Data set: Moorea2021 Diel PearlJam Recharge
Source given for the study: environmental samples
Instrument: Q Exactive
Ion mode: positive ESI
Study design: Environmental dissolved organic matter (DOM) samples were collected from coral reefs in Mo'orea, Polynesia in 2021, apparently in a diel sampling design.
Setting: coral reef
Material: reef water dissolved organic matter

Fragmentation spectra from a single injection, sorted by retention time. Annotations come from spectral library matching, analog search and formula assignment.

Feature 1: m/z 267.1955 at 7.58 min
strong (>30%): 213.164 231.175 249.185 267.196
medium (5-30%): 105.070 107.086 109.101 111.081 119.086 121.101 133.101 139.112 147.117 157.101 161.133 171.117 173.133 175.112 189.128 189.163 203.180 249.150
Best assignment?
Likely formula C16H26O3 ([M+H]+, ion C16H27O3+).

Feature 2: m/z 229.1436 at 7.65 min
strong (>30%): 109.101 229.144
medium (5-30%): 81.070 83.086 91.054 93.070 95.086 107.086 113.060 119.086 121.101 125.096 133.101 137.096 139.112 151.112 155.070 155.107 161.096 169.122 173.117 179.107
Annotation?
Composition C12H21O4+; not identified further.

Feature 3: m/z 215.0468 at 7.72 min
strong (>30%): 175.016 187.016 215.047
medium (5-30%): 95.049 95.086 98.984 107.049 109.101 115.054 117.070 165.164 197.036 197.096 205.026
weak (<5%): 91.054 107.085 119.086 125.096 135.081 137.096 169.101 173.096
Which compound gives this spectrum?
Composition C9H12O4P+; not identified further.

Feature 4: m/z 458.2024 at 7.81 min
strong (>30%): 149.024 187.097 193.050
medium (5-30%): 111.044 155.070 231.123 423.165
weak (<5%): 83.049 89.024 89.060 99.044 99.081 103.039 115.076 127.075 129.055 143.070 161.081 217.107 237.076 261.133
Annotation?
Likely formula C21H28O10 ([M+NH4]+, ion C21H32NO10+). Likely class: Carboxylic acids and derivatives.

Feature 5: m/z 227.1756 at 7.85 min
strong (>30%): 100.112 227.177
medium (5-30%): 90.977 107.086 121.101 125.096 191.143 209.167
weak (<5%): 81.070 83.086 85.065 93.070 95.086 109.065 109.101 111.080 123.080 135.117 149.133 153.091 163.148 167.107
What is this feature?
Composition C12H23N2O2+; not identified further.

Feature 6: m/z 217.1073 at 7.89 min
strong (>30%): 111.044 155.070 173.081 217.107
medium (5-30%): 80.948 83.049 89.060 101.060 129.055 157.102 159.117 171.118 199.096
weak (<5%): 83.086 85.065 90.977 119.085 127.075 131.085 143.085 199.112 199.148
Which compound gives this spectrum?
Composition C10H17O5+; not identified further. May be an in-source fragment.

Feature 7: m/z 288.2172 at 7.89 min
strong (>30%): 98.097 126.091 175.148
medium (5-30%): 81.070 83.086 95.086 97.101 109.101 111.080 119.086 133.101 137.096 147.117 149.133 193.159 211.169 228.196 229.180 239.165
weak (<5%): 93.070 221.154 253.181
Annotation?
Composition C15H30NO4+; not identified further.

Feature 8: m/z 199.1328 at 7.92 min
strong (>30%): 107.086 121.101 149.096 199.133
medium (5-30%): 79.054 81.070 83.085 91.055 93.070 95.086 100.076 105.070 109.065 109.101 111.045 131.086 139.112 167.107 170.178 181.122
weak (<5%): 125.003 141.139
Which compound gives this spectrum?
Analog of Methyl jasmonate (CCC=CCC1C(=O)CCC1CC(=O)OC); mass difference -26.0157, -C2H2. Formula C11H18O3, [M+H]+. The formula is firmer than the structure.

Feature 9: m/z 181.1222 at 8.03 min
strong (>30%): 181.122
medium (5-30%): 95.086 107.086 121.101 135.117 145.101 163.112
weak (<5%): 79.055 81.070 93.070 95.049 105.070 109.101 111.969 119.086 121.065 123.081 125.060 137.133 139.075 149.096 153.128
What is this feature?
Dihydroactinidiolide, C11H16O2, [M+H]+, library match (level 2). SMILES CC1(C)CCCC2(C)OC(=O)C=C12

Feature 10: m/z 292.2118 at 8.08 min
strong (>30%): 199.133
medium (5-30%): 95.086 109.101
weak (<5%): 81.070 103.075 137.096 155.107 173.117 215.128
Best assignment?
Composition C14H30NO5+; not identified further. Likely class: Fatty Acyls.

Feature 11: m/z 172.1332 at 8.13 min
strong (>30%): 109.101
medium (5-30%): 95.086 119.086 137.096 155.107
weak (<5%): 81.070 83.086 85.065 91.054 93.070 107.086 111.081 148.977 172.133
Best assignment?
Composition C9H18NO2+; not identified further.

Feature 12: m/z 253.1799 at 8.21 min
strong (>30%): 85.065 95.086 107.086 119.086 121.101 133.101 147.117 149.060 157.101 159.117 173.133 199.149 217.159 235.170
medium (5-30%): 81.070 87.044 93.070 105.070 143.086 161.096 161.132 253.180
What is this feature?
Likely formula C15H24O3 ([M+H]+, ion C15H25O3+).

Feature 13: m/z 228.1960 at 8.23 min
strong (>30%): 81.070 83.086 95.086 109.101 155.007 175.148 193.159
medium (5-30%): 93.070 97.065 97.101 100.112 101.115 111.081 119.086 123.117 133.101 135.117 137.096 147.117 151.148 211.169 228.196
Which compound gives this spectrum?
Likely formula C13H25NO2 ([M+H]+, ion C13H26NO2+). Likely class: Fatty Acyls.
Structure candidates for C13H25NO2 [M+H]+, most likely first: 13-aminotridec-8-enoic acid, NCCCCC=CCCCCCCC(=O)O: 0.39 | something else: 0.61

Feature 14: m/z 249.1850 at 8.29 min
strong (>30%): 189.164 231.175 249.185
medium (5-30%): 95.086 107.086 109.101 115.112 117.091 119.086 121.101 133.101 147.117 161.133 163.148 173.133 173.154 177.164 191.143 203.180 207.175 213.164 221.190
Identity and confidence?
Composition C16H25O2+; not identified further.

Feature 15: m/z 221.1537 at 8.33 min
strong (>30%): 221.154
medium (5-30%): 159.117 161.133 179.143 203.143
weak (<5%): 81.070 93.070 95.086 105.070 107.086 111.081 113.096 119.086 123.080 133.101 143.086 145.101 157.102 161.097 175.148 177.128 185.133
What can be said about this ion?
Composition C14H21O2+; not identified further.

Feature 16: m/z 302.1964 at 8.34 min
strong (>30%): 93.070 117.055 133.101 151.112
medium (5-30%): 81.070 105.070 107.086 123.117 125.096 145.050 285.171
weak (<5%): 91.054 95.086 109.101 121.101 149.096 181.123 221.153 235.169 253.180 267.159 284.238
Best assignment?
Composition C15H28NO5+; not identified further.

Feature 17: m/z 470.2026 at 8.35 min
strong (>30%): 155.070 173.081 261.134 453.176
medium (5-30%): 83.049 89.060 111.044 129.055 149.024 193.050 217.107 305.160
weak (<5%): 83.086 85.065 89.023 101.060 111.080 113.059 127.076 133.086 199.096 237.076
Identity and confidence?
Likely formula C22H28O10 ([M+NH4]+, ion C22H32NO10+). Likely class: Carboxylic acids and derivatives.
Structure candidates for C22H28O10 [M+NH4]+, most likely first: O=C1CCCCC(=O)OCCOCCOC(=O)c2ccccc2C(=O)OCCOCCO1: 0.43 | O=C1CCCCC(=O)OCCOCCOC(=O)c2cccc(c2)C(=O)OCCOCCO1: 0.05 | O=C1CCCCC(=O)OCCOC(=O)c2ccccc2C(=O)OCCOCCOCCO1 (in silico): 0.04 | something else: 0.48

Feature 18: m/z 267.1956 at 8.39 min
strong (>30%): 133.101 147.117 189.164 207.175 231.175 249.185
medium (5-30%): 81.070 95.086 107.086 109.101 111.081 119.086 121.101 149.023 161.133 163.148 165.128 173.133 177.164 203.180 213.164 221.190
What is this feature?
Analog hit: 12,15-dihydroxy-7-methyl-8-oxabicyclo[11.3.0]hexadeca-2,10-dien-9-one | CC1CCCC=CC2CC(O)CC2C(O)C=CC(=O)O1 | [M+H-H2O]+ | delta +4.0313 | +H4. That gives C16H27O3+. Treat the relationship as a lead only.

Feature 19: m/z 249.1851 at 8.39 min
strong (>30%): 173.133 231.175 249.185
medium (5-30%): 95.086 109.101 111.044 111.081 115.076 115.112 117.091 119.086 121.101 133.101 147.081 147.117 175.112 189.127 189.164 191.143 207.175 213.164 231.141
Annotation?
Composition C16H25O2+; not identified further.

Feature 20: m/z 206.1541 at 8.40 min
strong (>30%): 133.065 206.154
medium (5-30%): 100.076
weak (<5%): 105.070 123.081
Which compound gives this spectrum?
Likely formula C13H19NO ([M+H]+, ion C13H20NO+). Likely class: Benzene and substituted derivatives.

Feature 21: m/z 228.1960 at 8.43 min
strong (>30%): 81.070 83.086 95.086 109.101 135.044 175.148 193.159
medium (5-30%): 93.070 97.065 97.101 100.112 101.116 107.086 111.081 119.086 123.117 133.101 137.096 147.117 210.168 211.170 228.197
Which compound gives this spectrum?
Likely formula C13H25NO2 ([M+H]+, ion C13H26NO2+). Likely class: Fatty Acyls.
Structure candidates for C13H25NO2 [M+H]+, most likely first: 13-aminotridec-8-enoic acid, NCCCCC=CCCCCCCC(=O)O: 0.39 | something else: 0.61

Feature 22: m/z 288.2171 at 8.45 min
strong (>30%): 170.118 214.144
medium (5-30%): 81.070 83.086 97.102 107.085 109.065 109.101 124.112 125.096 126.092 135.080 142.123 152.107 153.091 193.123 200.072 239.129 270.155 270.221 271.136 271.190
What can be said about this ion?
Composition C15H30NO4+; not identified further.

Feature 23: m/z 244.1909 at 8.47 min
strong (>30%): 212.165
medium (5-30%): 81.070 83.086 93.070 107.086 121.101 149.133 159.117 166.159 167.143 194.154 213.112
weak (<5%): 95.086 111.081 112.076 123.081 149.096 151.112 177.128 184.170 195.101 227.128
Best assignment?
Composition C13H26NO3+; not identified further. Likely class: Fatty Acyls.

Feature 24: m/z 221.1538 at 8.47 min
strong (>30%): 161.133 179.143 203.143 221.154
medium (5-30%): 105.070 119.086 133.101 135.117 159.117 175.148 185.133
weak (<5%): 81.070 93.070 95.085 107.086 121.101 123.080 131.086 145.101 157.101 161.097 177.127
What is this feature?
Composition C14H21O2+; not identified further.

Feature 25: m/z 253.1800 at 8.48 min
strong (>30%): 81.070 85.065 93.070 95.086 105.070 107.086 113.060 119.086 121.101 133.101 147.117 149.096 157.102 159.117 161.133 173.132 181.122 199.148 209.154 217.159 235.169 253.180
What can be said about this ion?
Composition C15H25O3+; not identified further.
